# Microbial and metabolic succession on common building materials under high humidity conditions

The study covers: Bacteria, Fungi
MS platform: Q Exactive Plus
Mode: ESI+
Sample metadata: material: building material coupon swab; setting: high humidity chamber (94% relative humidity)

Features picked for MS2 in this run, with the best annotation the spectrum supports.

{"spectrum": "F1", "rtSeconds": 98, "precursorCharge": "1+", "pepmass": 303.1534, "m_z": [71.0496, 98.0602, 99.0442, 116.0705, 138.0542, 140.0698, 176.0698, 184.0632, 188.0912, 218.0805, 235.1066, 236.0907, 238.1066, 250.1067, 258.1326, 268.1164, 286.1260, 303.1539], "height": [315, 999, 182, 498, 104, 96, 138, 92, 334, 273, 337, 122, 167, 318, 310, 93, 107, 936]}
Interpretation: The ion is C13H23N2O6+. Confidence 0.99.

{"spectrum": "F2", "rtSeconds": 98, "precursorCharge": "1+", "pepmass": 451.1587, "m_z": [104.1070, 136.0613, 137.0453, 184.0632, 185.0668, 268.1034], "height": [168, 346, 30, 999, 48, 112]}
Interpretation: Unassigned.

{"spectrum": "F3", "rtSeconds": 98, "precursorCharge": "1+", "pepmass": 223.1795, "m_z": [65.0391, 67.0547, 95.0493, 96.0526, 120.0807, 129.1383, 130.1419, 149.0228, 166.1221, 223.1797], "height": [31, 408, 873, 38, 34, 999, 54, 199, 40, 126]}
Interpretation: The ion is C13H23N2O+. Confidence 0.99.

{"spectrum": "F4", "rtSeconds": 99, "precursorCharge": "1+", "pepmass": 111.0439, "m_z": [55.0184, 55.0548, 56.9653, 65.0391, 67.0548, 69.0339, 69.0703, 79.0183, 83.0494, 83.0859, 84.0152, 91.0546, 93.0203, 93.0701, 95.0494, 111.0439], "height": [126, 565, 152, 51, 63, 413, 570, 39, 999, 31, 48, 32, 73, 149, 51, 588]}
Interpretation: Main product ions: 83.0494 C5H7O+, 69.0339 C4H5O+, 55.0548 C4H7+. The ion is C6H7O2+. Possibly formed in the source. Confidence 0.95.

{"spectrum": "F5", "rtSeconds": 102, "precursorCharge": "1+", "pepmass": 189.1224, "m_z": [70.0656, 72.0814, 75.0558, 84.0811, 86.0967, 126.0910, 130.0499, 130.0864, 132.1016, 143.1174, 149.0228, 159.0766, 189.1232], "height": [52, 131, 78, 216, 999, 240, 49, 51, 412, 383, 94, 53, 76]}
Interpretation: Fragment formulas: 143.1174 C7H15N2O+, 132.1016 C6H14NO2+, 126.0910 C7H12NO+, 86.0967 C5H12N+. Likely formula C8H16N2O3 ([M+H]+, ion C8H17N2O3+). Confidence 0.92.
Chance of each structure for C8H16N2O3 [M+H]+: Gly-Ile, CCC(C)C(NC(=O)CN)C(=O)O 0.15; Gly-Leu, CC(C)CC(NC(=O)CN)C(=O)O 0.12; none of these 0.73

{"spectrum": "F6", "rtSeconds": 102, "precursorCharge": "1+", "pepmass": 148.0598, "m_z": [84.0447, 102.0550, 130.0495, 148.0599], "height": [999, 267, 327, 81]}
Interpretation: glutamic acid, C5H9NO4, [M+H]+, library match (level 2). SMILES NC(CCC(=O)O)C(=O)O

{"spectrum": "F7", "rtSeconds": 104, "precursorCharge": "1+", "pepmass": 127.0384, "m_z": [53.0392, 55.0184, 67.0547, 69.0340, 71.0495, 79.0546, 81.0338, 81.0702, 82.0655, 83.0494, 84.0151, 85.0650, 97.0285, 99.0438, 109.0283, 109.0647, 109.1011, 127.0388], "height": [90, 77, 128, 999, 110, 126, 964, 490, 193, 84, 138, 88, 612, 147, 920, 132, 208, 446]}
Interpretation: The ion is C6H7O3+. Possibly formed in the source. Confidence 0.98.

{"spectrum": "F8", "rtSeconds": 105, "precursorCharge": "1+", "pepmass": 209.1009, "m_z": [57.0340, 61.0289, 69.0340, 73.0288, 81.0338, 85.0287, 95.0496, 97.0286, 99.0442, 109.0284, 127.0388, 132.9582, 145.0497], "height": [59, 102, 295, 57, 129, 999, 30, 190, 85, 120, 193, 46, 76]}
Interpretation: Likely formula C8H16O6 ([M+H]+, ion C8H17O6+). Class: Organooxygen compounds. Confidence 0.97.
Chance of each structure for C8H16O6 [M+H]+: Eleutheroside C, CCOC1OC(CO)C(O)C(O)C1O 0.35; none of these 0.65

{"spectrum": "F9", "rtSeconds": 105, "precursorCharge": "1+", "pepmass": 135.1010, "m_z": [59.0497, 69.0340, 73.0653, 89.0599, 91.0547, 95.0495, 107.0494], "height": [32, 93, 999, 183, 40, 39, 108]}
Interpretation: The ion is C6H15O3+. Possibly formed in the source. Confidence 1.00.

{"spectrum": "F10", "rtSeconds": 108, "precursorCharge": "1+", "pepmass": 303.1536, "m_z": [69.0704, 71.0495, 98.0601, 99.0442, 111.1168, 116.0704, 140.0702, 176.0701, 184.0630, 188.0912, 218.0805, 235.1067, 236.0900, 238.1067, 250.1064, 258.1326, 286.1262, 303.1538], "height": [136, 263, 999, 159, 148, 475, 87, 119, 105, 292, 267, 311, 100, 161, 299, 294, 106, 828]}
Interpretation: The ion is C13H23N2O6+. Class: Carboxylic acids and derivatives. Confidence 0.99.

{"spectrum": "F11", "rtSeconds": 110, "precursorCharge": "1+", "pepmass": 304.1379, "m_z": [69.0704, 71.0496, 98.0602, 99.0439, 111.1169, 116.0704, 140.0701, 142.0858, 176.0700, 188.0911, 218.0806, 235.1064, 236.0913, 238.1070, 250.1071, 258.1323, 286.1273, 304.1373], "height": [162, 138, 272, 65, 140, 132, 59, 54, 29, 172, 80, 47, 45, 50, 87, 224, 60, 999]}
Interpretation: The ion is C13H22NO7+. Confidence 1.00.

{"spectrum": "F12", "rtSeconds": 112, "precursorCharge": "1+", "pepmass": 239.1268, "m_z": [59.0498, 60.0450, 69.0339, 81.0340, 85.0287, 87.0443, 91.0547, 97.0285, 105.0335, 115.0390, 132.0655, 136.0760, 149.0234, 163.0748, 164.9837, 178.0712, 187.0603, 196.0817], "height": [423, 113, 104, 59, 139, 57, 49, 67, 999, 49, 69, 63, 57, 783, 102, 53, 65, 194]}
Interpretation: Likely formula C13H18O4 ([M+H]+, ion C13H19O4+). Confidence 0.92.
Chance of each structure for C13H18O4 [M+H]+: 2-[2-(2-methoxyethoxy)ethoxy]-1-phenylethanone, COCCOCCOCC(=O)c1ccccc1 0.14; 1-(2-hydroxypropoxy)propan-2-yl benzoate, CC(O)COCC(C)OC(=O)c1ccccc1 0.09; none of these 0.77

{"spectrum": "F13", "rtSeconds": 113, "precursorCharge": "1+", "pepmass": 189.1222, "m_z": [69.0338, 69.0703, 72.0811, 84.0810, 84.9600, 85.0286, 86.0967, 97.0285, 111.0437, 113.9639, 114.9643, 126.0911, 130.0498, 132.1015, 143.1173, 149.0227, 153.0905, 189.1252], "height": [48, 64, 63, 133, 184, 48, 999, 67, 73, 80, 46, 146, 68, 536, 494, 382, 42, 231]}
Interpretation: Assigned ions: 143.1173 C7H15N2O+, 132.1015 C6H14NO2+, 126.0911 C7H12NO+, 111.0437 C6H7O2+, 86.0967 C5H12N+, 84.0810 C5H10N+. Likely formula C8H16N2O3 ([M+H]+, ion C8H17N2O3+). Confidence 0.89.
Chance of each structure for C8H16N2O3 [M+H]+: Gly-Leu, CC(C)CC(NC(=O)CN)C(=O)O 0.25; Gly-Ile, CCC(C)C(NC(=O)CN)C(=O)O 0.09; none of these 0.66

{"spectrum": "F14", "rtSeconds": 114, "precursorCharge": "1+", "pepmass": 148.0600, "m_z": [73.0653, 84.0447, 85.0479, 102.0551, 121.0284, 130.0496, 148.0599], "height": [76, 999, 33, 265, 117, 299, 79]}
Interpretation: glutamic acid, C5H9NO4, [M+H]+, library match (level 2). SMILES NC(CCC(=O)O)C(=O)O A positional isomer or stereoisomer could give the same spectrum.

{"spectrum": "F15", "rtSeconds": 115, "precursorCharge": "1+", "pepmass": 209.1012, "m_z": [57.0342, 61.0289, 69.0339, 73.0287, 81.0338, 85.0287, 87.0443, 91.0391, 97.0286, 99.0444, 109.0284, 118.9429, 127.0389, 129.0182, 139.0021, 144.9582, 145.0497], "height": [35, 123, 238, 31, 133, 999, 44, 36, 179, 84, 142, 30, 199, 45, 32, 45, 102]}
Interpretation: Likely formula C8H16O6 ([M+H]+, ion C8H17O6+). Class: Organooxygen compounds. Confidence 0.96.
Chance of each structure for C8H16O6 [M+H]+: Eleutheroside C, CCOC1OC(CO)C(O)C(O)C1O 0.35; none of these 0.65

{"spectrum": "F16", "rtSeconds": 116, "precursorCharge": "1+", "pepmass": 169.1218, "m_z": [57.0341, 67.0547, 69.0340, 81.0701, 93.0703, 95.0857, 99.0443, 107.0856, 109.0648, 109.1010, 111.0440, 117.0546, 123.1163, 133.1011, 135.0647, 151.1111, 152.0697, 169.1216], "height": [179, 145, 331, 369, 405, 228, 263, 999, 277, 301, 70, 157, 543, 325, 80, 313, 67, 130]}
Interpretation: Likely formula C10H16O2 ([M+H]+, ion C10H17O2+). Confidence 0.93.

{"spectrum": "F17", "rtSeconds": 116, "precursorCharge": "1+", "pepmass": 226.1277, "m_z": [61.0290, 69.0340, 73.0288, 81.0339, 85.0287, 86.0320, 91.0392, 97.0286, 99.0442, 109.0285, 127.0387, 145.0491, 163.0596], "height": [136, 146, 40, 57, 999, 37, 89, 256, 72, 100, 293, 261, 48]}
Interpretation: Main product ions: 145.0491 C6H9O4+, 127.0387 C6H7O3+, 97.0286 C5H5O2+, 85.0287 C4H5O2+. The ion is C8H20NO6+. Confidence 1.00.

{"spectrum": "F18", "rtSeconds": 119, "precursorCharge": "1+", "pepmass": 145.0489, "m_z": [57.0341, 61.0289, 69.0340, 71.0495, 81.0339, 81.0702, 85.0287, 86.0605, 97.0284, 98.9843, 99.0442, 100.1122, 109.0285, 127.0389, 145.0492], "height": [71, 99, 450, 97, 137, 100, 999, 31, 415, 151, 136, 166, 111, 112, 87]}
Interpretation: Main product ions: 85.0287 C4H5O2+, 69.0340 C4H5O+. The ion is C6H9O4+. Possibly formed in the source. Confidence 0.99.

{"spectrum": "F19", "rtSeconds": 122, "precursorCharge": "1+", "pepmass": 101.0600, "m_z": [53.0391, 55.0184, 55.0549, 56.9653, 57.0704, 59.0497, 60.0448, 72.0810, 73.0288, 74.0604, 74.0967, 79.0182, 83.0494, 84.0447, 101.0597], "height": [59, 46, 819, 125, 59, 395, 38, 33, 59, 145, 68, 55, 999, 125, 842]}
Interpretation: Likely formula C5H8O2 ([M+H]+, ion C5H9O2+). Confidence 0.99.
Chance of each structure for C5H8O2 [M+H]+: Acetylacetone, CC(=O)CC(C)=O 0.35; 4-Oxopentanal, CC(=O)CCC=O 0.10; Glutaraldehyde, O=CCCCC=O 0.09; none of these 0.46

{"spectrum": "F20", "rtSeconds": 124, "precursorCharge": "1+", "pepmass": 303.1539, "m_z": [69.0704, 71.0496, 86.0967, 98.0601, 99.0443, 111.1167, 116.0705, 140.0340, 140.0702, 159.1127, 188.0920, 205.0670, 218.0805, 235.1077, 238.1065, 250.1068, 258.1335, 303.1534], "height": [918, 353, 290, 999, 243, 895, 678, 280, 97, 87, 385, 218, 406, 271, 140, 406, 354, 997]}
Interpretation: Tentative composition C13H23N2O6+. This ion alone may not settle the call. Confidence 0.69.

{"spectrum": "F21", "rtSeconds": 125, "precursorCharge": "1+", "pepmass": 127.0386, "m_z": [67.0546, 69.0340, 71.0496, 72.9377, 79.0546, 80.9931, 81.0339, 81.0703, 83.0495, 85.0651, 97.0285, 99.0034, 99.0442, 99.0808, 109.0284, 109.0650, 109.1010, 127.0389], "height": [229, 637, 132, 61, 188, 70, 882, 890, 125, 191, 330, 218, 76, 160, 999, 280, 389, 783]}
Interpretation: Fragment formulas: 109.0284 C6H5O2+, 81.0339 C5H5O+, 69.0340 C4H5O+. The ion is C6H7O3+. Possibly formed in the source. Confidence 0.99.

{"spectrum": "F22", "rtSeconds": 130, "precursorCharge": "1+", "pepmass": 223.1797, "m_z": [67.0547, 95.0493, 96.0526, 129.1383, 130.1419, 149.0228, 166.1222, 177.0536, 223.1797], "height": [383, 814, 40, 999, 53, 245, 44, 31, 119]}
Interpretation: Fragment formulas: 166.1222 C10H16NO+, 129.1383 C7H17N2+, 95.0493 C6H7O+, 67.0547 C5H7+. The ion is C13H23N2O+. Confidence 0.99.

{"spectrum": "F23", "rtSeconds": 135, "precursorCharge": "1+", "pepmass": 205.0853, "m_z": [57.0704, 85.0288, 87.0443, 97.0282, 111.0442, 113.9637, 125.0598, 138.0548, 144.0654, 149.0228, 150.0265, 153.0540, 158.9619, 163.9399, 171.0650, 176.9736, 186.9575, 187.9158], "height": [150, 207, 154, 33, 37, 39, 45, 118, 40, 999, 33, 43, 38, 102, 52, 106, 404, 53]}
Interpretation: The ion is C12H13O3+. Confidence 0.98.
Chance of each structure for C12H14O4 [M+H-H2O]+: Diethyl phthalate, CCOC(=O)c1ccccc1C(=O)OCC 0.12; Monobutyl phthalate, CCCCOC(=O)c1ccccc1C(=O)O 0.09; none of these 0.79

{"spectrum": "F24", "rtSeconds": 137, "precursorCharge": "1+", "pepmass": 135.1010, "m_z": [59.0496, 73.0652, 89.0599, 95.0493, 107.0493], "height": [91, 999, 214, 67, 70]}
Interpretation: Main product ions: 89.0599 C4H9O2+, 73.0652 C4H9O+. The ion is C6H15O3+. Class: Organooxygen compounds. Confidence 1.00.

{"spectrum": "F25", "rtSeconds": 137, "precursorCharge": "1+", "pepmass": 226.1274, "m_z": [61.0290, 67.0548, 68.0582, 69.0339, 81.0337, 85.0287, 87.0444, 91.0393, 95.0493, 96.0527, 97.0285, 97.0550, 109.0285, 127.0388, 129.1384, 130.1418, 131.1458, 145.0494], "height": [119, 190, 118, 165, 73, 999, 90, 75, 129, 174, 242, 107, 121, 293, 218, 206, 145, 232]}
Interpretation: Likely formula C8H16O6 ([M+NH4]+, ion C8H20NO6+). Confidence 0.93.
Chance of each structure for C8H16O6 [M+NH4]+: Eleutheroside C, CCOC1OC(CO)C(O)C(O)C1O 0.27; none of these 0.73

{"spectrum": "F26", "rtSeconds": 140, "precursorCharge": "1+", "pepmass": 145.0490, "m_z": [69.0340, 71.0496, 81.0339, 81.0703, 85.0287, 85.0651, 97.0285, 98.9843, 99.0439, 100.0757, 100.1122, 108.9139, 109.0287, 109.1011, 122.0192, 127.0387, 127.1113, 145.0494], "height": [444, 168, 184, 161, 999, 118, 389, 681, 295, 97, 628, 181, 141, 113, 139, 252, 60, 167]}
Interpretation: The ion is C6H9O4+. Possibly formed in the source. Confidence 0.99.

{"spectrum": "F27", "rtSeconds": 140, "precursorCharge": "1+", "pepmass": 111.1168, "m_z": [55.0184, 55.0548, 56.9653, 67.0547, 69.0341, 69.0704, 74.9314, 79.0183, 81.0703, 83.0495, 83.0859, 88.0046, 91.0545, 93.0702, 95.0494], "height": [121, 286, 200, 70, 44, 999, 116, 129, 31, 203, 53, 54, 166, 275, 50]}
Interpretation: Assigned ions: 83.0859 C6H11+, 69.0704 C5H9+, 67.0547 C5H7+, 55.0548 C4H7+. The ion is C8H15+. Confidence 1.00.

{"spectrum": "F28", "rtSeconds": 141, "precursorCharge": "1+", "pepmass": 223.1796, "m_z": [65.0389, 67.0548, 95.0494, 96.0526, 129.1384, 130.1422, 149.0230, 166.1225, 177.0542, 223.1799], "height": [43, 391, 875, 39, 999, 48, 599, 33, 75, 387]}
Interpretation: Fragment formulas: 129.1384 C7H17N2+, 95.0494 C6H7O+. Likely formula C13H22N2O ([M+H]+, ion C13H23N2O+). Confidence 0.99.
Chance of each structure for C13H22N2O [M+H]+: Nigragillin, CC=CC=CC(=O)N1CC(C)N(C)CC1C 0.28; 1-(2,4,6-trimethylpiperazin-1-yl)hexa-2,4-dien-1-one, CC=CC=CC(=O)N1C(C)CN(C)CC1C 0.10; none of these 0.62

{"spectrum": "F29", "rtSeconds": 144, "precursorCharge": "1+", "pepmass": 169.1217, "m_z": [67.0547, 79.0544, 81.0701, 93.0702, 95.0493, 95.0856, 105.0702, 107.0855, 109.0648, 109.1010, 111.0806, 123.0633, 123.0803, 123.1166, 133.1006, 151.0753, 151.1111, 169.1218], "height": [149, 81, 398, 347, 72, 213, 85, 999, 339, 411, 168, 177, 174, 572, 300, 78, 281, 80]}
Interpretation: Likely formula C10H16O2 ([M+H]+, ion C10H17O2+). Confidence 0.96.
